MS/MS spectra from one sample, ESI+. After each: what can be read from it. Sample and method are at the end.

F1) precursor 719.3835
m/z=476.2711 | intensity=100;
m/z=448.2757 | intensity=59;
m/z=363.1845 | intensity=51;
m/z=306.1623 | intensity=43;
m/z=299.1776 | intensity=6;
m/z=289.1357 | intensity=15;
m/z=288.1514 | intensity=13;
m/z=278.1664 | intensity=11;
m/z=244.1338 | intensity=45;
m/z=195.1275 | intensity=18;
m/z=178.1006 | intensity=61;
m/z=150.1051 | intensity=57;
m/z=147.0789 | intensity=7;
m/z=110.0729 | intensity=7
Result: Ion C41H48FN8O3+; neutral C41H47FN8O3, RDBE 22; structure open. Retention time: 158 s.

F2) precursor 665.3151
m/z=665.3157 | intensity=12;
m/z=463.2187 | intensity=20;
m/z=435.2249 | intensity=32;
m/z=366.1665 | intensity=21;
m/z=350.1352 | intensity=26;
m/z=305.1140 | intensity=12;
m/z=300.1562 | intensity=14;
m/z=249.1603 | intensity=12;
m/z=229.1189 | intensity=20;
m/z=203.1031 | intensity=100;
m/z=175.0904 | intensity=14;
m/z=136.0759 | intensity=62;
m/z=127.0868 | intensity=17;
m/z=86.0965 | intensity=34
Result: Likely formula C30H44N6O11 ([M+H]+, ion C30H45N6O11+). Likely class: Polypeptides. Confidence 0.95. Retention time: 161 s.
Ranked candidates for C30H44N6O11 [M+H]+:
  CC(C)CC(N)C(=O)NC(CC(=O)O)C(=O)NC(C)C(=O)NC(Cc1ccc(O)cc1)C(=O)N1CCCC1C(=O)NC(CO)C(=O)O (in silico), p=0.17
  none of these, p=0.83

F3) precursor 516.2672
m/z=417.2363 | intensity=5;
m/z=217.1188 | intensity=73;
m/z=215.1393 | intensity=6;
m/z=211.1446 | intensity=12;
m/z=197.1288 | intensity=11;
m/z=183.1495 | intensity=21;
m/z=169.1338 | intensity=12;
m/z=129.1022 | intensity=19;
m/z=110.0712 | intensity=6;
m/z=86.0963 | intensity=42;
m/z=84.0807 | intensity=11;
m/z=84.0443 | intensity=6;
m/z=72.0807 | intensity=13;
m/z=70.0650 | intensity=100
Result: Likely formula C22H37N5O9 ([M+H]+, ion C22H38N5O9+). Confidence 0.98. Retention time: 163 s.

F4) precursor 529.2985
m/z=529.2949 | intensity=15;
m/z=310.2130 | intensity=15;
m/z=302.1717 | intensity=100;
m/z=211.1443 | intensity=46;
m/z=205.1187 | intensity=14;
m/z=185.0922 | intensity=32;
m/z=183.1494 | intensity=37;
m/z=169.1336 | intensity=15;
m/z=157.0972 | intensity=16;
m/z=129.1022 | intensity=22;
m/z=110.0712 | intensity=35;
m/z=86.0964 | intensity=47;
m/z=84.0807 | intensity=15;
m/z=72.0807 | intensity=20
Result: Likely formula C23H40N6O8 ([M+H]+, ion C23H41N6O8+). Likely class: Polypeptides. Confidence 0.99. Retention time: 168 s.

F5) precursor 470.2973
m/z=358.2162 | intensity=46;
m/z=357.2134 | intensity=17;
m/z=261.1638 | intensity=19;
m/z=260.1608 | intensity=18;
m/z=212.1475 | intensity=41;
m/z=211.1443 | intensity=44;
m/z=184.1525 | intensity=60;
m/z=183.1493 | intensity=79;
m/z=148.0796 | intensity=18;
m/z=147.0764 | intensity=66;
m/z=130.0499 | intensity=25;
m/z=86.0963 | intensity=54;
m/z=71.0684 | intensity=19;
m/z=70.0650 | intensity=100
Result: Likely formula C22H39N5O6 ([M+H]+, ion C22H40N5O6+). Likely class: Polypeptides. Confidence 0.98. Retention time: 170 s.

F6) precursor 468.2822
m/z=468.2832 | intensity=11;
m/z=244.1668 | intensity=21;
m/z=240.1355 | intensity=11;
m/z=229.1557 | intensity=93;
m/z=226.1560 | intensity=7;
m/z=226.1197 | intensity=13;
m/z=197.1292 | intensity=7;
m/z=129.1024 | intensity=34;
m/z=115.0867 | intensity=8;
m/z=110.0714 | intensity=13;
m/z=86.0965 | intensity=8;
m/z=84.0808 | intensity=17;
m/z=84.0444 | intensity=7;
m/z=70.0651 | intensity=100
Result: The ion is C22H38N5O6+. Likely class: Polypeptides. Confidence 1.00. Retention time: 163 s.

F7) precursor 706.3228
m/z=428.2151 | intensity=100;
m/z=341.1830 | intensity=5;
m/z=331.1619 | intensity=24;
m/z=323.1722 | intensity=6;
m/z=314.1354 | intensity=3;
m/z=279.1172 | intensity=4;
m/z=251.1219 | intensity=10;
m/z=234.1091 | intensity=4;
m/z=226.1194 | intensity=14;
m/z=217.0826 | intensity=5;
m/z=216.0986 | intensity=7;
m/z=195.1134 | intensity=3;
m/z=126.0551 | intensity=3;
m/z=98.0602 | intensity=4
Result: Likely formula C32H47N7O9S ([M+H]+, ion C32H48N7O9S+). Likely class: Polypeptides. Confidence 0.94. Retention time: 173 s.
Ranked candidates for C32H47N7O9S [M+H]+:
  CSCCC(N)C(=O)NC(Cc1ccccc1)C(=O)N1CCCC1C(=O)N1CCCC1C(=O)NC(CCC(N)=O)C(=O)NC(CO)C(=O)O (in silico), p=0.19
  none of these, p=0.81

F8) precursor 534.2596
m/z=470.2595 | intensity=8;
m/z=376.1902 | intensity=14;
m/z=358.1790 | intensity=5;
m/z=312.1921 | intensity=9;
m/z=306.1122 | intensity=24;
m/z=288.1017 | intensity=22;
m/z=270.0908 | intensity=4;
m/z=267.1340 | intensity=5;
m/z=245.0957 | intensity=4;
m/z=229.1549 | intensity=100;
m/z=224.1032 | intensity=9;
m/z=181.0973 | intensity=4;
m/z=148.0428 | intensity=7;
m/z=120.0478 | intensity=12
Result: Likely formula C22H39N5O8S ([M+H]+, ion C22H40N5O8S+). Likely class: Polypeptides. Confidence 0.96. Retention time: 163 s.

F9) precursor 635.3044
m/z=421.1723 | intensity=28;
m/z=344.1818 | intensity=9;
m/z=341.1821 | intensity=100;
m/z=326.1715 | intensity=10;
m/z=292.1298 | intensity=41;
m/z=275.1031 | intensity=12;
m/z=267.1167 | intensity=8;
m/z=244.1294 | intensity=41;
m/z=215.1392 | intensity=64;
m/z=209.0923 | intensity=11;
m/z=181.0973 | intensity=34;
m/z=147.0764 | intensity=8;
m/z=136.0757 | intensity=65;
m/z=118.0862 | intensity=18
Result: Likely formula C29H42N6O10 ([M+H]+, ion C29H43N6O10+). Likely class: Carboxylic acids and derivatives. Confidence 0.97. Retention time: 161 s.
Ranked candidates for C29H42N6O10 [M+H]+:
  CC(C)C(NC(=O)C1CCCN1C(=O)C(CCC(=O)O)NC(=O)C(CCC(N)=O)NC(=O)C(N)Cc1ccc(O)cc1)C(=O)O (in silico), p=0.23
  none of these, p=0.77

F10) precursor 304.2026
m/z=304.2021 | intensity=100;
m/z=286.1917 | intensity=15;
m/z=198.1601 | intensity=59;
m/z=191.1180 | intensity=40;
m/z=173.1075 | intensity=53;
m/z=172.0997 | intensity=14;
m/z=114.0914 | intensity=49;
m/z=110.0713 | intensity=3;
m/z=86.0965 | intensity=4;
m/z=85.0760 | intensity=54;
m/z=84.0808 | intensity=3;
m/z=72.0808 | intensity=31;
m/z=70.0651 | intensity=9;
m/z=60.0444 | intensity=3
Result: Likely formula C17H25N3O2 ([M+H]+, ion C17H26N3O2+). Confidence 0.75. Retention time: 159 s.

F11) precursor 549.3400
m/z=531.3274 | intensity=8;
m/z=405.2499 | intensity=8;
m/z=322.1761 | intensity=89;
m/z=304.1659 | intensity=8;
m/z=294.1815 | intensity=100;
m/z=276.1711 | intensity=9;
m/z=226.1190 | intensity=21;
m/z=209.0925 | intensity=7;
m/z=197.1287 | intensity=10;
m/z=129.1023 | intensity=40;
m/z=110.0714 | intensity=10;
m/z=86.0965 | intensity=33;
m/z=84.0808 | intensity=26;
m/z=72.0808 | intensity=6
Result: Likely formula C27H44N6O6 ([M+H]+, ion C27H45N6O6+). Confidence 0.95. Retention time: 163 s.

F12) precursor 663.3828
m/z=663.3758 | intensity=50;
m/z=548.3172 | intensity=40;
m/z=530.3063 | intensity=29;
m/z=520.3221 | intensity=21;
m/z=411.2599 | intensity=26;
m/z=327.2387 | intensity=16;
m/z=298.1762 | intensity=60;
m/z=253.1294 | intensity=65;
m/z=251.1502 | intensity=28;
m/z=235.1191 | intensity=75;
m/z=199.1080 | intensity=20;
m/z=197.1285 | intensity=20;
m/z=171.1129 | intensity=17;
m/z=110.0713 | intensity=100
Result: Likely formula C31H50N8O8 ([M+H]+, ion C31H51N8O8+). Likely class: Polypeptides. Confidence 0.99. Retention time: 170 s.

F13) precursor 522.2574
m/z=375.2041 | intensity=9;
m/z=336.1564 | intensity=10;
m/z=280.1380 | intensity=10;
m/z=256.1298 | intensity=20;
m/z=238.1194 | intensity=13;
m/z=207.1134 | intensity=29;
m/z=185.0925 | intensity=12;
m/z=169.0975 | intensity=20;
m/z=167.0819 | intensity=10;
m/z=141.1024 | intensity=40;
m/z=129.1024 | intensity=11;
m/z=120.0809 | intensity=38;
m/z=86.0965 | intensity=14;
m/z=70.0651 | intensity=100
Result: Likely formula C24H35N5O8 ([M+H]+, ion C24H36N5O8+). Likely class: Polypeptides. Confidence 1.00. Retention time: 175 s.

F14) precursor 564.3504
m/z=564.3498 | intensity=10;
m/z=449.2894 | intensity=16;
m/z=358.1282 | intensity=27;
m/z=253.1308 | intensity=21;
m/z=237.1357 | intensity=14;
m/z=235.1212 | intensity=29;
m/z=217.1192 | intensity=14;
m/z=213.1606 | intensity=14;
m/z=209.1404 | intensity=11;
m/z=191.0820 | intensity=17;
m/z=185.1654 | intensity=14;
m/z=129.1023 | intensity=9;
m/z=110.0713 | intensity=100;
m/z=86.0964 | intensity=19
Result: Likely formula C27H45N7O6 ([M+H]+, ion C27H46N7O6+). Likely class: Polypeptides. Confidence 0.94. Retention time: 158 s.

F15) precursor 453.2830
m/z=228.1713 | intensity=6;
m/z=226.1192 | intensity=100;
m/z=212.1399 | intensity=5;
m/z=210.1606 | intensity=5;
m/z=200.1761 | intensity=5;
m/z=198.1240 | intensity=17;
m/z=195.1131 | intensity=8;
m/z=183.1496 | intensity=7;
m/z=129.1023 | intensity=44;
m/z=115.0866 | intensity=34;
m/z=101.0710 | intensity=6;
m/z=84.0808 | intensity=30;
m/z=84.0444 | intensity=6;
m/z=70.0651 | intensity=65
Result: Likely formula C21H36N6O5 ([M+H]+, ion C21H37N6O5+). Likely class: Carboxylic acids and derivatives. Confidence 0.99. Retention time: 162 s.
Ranked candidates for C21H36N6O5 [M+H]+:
  CC(C)C1NC(=O)C(CCCCN)NC(=O)C(CCC(N)=O)NC(=O)C2CCCN2C1=O (in silico), p=0.07
  CC(C)C1NC(=O)C(CCC(N)=O)NC(=O)C2CCCN2C(=O)C(CCCCN)NC1=O (in silico), p=0.04
  none of these, p=0.89

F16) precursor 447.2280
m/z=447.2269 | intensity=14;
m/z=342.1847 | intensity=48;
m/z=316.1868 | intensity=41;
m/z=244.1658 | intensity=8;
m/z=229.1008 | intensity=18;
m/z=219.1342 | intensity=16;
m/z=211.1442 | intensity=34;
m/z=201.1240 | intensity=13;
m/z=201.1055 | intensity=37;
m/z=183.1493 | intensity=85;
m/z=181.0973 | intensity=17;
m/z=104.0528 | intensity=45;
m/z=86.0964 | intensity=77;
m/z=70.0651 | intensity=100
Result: Likely formula C19H34N4O6S ([M+H]+, ion C19H35N4O6S+). Confidence 0.98. Retention time: 165 s.
Ranked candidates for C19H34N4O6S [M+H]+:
  CCC(C)C(NC(=O)C1CCCN1C(=O)C(N)CCSC)C(=O)NC(CO)C(=O)O (in silico), p=0.08
  CSCCC(N)C(=O)N1CCCC1C(=O)NC(CC(C)C)C(=O)NC(CO)C(=O)O (in silico), p=0.06
  none of these, p=0.86

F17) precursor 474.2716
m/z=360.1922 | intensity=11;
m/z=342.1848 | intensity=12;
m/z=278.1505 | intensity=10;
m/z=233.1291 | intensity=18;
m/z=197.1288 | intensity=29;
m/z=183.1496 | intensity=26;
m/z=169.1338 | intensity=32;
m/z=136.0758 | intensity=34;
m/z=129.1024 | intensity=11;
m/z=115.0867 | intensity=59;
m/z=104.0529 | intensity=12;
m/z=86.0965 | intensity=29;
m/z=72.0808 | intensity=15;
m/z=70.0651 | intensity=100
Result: Likely formula C24H35N5O5 ([M+H]+, ion C24H36N5O5+). Confidence 0.97. Retention time: 160 s.
Ranked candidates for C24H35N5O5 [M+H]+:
  CC(C)C(N)C(=O)N1CCCC1C(=O)NC(Cc1ccc(O)cc1)C(=O)N1CCCC1C(N)=O (in silico), p=0.06
  CC(C)C(NC(=O)C1CCCN1C(=O)C(N)Cc1ccc(O)cc1)C(=O)N1CCCC1C(N)=O, p=0.04
  none of these, p=0.90

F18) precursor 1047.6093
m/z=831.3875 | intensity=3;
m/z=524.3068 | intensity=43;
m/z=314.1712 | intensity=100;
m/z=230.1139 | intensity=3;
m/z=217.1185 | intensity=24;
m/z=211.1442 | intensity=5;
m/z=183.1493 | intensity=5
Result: Likely formula C25H41N5O7 ([2M+H]+, ion C50H83N10O14+). Likely class: Polypeptides. Another ion of the same compound would help confirm this. Confidence 0.92. Retention time: 164 s.

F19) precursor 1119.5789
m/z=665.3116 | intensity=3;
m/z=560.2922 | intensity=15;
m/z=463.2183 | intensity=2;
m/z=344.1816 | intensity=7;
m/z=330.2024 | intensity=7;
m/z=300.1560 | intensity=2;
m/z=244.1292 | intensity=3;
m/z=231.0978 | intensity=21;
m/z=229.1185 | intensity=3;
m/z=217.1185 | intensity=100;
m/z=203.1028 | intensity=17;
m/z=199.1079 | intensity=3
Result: Likely formula C24H41N5O10 ([2M+H]+, ion C48H83N10O20+). Likely class: Polypeptides. Another ion of the same compound would help confirm this. Confidence 0.91. Retention time: 169 s.

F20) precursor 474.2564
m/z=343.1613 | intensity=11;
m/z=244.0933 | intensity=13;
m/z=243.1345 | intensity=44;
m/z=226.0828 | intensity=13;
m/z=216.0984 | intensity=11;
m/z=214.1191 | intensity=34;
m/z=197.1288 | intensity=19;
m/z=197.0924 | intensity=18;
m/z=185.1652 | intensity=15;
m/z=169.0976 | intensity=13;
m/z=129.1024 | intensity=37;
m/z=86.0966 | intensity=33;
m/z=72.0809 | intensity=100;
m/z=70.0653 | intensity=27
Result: Likely formula C20H35N5O8 ([M+H]+, ion C20H36N5O8+). Confidence 0.97. Retention time: 166 s.

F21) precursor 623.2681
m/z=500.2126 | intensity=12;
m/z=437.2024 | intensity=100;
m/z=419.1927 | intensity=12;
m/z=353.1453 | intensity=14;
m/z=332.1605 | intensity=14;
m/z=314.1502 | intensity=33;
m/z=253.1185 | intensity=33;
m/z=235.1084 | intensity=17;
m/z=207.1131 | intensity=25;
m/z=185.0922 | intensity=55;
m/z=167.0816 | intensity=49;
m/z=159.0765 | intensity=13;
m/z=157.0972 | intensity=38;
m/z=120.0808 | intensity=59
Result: Likely formula C27H38N6O11 ([M+H]+, ion C27H39N6O11+). Likely class: Polypeptides. Confidence 0.98. Retention time: 174 s.

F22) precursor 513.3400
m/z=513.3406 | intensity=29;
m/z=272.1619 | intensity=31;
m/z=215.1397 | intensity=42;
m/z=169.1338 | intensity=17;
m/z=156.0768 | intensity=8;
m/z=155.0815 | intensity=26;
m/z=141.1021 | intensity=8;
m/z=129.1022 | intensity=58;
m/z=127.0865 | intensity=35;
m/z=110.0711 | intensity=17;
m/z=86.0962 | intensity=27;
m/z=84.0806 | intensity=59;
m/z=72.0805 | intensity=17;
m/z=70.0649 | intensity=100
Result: Likely formula C24H44N6O6 ([M+H]+, ion C24H45N6O6+). Likely class: Polypeptides. Confidence 0.98. Retention time: 163 s.

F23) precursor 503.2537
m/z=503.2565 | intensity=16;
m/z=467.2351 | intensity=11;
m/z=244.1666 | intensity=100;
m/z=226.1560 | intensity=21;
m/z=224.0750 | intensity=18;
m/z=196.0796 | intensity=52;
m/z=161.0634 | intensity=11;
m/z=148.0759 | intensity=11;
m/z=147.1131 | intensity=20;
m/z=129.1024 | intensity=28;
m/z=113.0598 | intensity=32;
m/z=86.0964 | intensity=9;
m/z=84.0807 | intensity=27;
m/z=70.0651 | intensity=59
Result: Ion C25H35N4O7+; neutral C25H34N4O7, RDBE 11; structure open. Retention time: 161 s.

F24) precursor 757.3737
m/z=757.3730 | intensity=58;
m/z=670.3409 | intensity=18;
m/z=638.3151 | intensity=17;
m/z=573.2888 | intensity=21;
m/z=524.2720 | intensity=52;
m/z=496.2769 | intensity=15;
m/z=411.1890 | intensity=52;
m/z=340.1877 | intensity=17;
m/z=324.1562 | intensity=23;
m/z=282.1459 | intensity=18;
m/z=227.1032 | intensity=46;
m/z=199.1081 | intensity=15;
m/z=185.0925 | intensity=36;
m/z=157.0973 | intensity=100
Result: Likely formula C32H52N8O13 ([M+H]+, ion C32H53N8O13+). Likely class: Polypeptides. Confidence 0.96. Retention time: 165 s.

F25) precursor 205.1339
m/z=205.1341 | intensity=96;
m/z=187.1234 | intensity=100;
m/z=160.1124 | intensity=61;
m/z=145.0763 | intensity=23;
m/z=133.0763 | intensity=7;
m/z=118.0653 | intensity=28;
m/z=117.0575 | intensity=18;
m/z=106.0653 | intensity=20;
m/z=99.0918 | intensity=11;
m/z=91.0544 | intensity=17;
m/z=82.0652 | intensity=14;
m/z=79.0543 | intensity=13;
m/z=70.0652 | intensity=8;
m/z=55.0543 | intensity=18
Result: Likely formula C12H16N2O ([M+H]+, ion C12H17N2O+). Confidence 0.81. Retention time: 159 s.
Ranked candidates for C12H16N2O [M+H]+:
  phenyl(4,5,6,7-tetrahydro-1H-1,3-diazepin-2-yl)methanol, OC(C1=NCCCCN1)c1ccccc1, p=0.35
  1-hydroxy-4,4-dimethyl-3-phenylpyrrolidin-2-imine, CC1(C)CN(O)C(=N)C1c1ccccc1, p=0.04
  N=C(C(O)c1ccccc1)N1CCCC1 (in silico), p=0.03
  none of these, p=0.58

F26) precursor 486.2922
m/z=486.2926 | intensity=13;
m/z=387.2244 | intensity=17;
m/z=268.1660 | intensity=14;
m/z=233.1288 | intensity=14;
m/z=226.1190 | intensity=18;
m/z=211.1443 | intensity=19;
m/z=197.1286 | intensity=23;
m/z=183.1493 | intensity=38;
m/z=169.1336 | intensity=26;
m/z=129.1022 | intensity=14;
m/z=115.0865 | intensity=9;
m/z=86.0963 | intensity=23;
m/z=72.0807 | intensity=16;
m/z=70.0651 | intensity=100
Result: Likely formula C22H39N5O7 ([M+H]+, ion C22H40N5O7+). Likely class: Polypeptides. Confidence 0.96. Retention time: 170 s.
Ranked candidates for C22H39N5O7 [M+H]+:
  CC(C)CC(NC(=O)C1CCCN1C(=O)C(N)C(C)C)C(=O)NCC(=O)NC(C(=O)O)C(C)O (in silico), p=0.12
  none of these, p=0.88

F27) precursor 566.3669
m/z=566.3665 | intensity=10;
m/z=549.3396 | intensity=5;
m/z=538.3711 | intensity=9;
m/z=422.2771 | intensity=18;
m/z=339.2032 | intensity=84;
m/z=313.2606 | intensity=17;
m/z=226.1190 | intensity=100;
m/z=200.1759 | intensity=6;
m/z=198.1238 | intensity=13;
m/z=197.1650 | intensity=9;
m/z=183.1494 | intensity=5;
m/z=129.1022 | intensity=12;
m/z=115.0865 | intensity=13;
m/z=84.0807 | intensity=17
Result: Likely formula C27H47N7O6 ([M+H]+, ion C27H48N7O6+). Likely class: Carboxylic acids and derivatives. Confidence 0.98. Retention time: 161 s.

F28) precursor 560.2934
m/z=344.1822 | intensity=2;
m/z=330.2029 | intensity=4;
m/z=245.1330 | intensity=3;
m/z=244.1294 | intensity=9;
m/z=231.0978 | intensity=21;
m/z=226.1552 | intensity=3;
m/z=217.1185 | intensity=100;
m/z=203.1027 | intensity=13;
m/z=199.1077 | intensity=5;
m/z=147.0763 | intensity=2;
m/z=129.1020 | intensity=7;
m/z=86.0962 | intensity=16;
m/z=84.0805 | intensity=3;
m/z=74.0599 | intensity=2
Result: Likely formula C24H41N5O10 ([M+H]+, ion C24H42N5O10+). Likely class: Polypeptides. Confidence 0.95. Retention time: 164 s.
Ranked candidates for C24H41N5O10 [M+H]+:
  CCC(C)C(NC(=O)C(CCC(=O)O)NC(=O)C(N)C(C)O)C(=O)N1CCCC1C(=O)NC(C(=O)O)C(C)O (in silico), p=0.12
  CC(C)CC(NC(=O)C(CCC(=O)O)NC(=O)C(N)C(C)O)C(=O)N1CCCC1C(=O)NC(C(=O)O)C(C)O (in silico), p=0.07
  none of these, p=0.81

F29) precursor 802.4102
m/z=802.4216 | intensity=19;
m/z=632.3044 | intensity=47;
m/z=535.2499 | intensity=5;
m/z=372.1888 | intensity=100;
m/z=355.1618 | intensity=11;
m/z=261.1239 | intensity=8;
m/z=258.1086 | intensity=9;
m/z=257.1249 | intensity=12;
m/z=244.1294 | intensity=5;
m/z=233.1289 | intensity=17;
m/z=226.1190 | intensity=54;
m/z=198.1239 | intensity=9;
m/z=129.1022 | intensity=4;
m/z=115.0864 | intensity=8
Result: Likely formula C37H55N9O11 ([M+H]+, ion C37H56N9O11+). Confidence 0.98. Retention time: 165 s.

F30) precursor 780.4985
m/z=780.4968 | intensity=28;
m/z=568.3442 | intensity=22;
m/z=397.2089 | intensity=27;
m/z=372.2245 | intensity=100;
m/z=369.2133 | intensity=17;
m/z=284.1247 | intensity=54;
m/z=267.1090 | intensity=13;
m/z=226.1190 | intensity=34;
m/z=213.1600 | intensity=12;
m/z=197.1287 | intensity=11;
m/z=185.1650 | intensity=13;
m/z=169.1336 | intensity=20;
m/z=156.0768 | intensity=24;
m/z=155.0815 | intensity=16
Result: Likely formula C37H65N9O9 ([M+H]+, ion C37H66N9O9+). Likely class: Carboxylic acids and derivatives. Confidence 0.97. Retention time: 169 s.

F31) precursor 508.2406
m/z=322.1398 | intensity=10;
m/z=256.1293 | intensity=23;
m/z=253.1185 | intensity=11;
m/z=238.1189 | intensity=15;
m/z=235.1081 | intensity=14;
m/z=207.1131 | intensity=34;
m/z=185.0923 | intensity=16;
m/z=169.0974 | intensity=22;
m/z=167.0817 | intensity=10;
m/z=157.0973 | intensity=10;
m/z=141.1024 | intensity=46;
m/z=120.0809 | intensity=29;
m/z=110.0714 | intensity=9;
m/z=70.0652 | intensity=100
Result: Likely formula C23H33N5O8 ([M+H]+, ion C23H34N5O8+). Likely class: Polypeptides. Confidence 0.96. Retention time: 163 s.
Ranked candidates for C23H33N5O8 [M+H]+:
  CC(N)C(=O)N1CCCC1C(=O)NC(CO)C(=O)NC(Cc1ccccc1)C(=O)NC(CO)C(=O)O (in silico), p=0.20
  none of these, p=0.80

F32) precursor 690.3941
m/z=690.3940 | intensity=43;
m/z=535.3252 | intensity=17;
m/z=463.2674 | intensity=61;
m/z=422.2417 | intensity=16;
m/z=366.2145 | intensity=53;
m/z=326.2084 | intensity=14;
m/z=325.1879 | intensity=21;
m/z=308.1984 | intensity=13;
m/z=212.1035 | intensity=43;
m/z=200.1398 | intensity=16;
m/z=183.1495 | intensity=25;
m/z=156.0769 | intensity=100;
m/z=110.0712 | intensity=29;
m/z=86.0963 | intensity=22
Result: Likely formula C32H51N9O8 ([M+H]+, ion C32H52N9O8+). Likely class: Polypeptides. Confidence 1.00. Retention time: 175 s.

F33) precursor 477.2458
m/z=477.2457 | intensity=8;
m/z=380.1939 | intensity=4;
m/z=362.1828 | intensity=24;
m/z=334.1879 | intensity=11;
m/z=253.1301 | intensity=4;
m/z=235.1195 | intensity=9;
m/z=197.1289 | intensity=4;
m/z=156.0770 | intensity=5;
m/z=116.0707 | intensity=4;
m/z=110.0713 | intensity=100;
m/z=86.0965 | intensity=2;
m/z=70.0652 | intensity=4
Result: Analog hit: Pglu-his-pro | O=C1CCC(C(=O)NC(Cc2cnc[nH]2)C(=O)N2CCCC2C(=O)O)N1 | [M+H]+ | delta +113.0841 | +C6H11NO. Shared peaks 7, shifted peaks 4. Ion C22H33N6O6+, neutral C22H32N6O6. The scaffold is a hypothesis. Retention time: 172 s.

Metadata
Organism or sample type: Escherichia coli
Instrument: Orbitrap ID-X
Medium: LB
Method: Orbitrap ID-X LC-MS/MS
Extract: XAD resin
Project: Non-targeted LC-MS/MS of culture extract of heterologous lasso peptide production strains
